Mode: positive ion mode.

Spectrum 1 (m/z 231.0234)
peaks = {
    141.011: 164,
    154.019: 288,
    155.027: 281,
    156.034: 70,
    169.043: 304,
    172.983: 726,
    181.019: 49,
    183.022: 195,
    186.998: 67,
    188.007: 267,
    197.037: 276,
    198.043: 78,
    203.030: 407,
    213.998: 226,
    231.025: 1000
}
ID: Likely formula C8H10N2O2S2 ([M+H]+, ion C8H11N2O2S2+). Retention time: 3.7 min.
Structure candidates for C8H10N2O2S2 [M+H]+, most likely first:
  CSC1=C(N)C(=O)C(SC)=C(N)C1=O (in silico) 0.07
  CSC1=C(SC)C(=O)C(N)=C(N)C1=O (in silico) 0.05
  not listed 0.88

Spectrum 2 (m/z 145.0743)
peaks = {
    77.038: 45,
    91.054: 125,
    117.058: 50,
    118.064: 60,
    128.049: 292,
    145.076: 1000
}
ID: Likely formula C9H8N2 ([M+H]+, ion C9H9N2+). Retention time: 3.8 min.
Structure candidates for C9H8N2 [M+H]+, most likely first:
  6-aminoquinoline, Nc1ccc2ncccc2c1 0.30
  8-Aminoquinoline, Nc1cccc2cccnc12 0.12
  5-aminoisoquinoline, Nc1cccc2cnccc12 0.11
  3-Aminoquinoline, Nc1cnc2ccccc2c1 0.05
  quinolin-5-amine, Nc1cccc2ncccc12 0.04
  not listed 0.38

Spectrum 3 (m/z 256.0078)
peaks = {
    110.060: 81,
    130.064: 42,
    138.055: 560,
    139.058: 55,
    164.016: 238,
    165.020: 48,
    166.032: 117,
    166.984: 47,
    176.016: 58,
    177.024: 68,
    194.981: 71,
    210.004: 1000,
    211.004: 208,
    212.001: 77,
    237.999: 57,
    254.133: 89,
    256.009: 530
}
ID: Likely formula C10H9NO3S2 ([M+H]+, ion C10H10NO3S2+). Retention time: 5.0 min.
Structure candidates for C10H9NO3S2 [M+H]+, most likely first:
  2-[(6-methoxy-1,3-benzothiazol-2-yl)sulfanyl]acetic acid, COc1ccc2nc(SCC(=O)O)sc2c1 0.46
  2-[(5-methoxy-1,3-benzothiazol-2-yl)sulfanyl]acetic acid, COc1ccc2sc(SCC(=O)O)nc2c1 0.10
  not listed 0.44

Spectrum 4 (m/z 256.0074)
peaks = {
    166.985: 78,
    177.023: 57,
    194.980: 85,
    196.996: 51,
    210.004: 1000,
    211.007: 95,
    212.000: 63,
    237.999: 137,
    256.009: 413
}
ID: Likely formula C10H9NO3S2 ([M+H]+, ion C10H10NO3S2+). Retention time: 5.8 min.
Structure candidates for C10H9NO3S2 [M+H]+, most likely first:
  2-[(6-methoxy-1,3-benzothiazol-2-yl)sulfanyl]acetic acid, COc1ccc2nc(SCC(=O)O)sc2c1 0.46
  2-[(5-methoxy-1,3-benzothiazol-2-yl)sulfanyl]acetic acid, COc1ccc2sc(SCC(=O)O)nc2c1 0.10
  not listed 0.44

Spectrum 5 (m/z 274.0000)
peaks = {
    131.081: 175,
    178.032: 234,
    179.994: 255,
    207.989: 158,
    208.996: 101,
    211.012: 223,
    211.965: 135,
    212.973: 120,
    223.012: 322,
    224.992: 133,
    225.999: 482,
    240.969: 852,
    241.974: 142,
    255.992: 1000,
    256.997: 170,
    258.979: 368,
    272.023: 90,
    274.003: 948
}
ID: Likely formula C10H11NO2S3 ([M+H]+, ion C10H12NO2S3+). Retention time: 6.0 min.

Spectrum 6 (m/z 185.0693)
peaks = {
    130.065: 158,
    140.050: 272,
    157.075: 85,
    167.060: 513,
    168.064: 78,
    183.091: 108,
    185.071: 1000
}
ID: Likely formula C11H8N2O ([M+H]+, ion C11H9N2O+). Retention time: 6.0 min.

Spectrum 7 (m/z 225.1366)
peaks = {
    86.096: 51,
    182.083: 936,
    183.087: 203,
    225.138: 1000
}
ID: Likely formula C15H16N2 ([M+H]+, ion C15H17N2+). Retention time: 6.1 min.
Structure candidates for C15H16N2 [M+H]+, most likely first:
  1-(2-methylpropyl)-9H-pyrido[3,4-b]indole, CC(C)Cc1nccc2c1[nH]c1ccccc12 0.30
  1-butyl-9H-pyrido[3,4-b]indole, CCCCc1nccc2c1[nH]c1ccccc12 0.16
  Marinoquinoline B, CC(C)Cc1nc2ccccc2c2cc[nH]c12 0.04
  not listed 0.50

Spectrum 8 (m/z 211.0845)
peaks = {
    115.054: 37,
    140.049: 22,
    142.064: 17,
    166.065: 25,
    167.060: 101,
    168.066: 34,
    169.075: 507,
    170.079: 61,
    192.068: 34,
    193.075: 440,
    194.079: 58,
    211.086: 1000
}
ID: The ion is C13H11N2O+. Class: Harmala alkaloids. Retention time: 7.6 min.

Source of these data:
Organism or sample type: Burkholderia
Acquired on: impact
Preparation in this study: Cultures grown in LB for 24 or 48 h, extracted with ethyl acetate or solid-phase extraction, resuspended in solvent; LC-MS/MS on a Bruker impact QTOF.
Sample: genotype: hmgA variant; medium: LB; strain: Burkholderia cenocepacia J2315 hmgA variant; time: 48 h; extract: ethyl acetate
Study: Burkholderia trimethoprim LB
Accession: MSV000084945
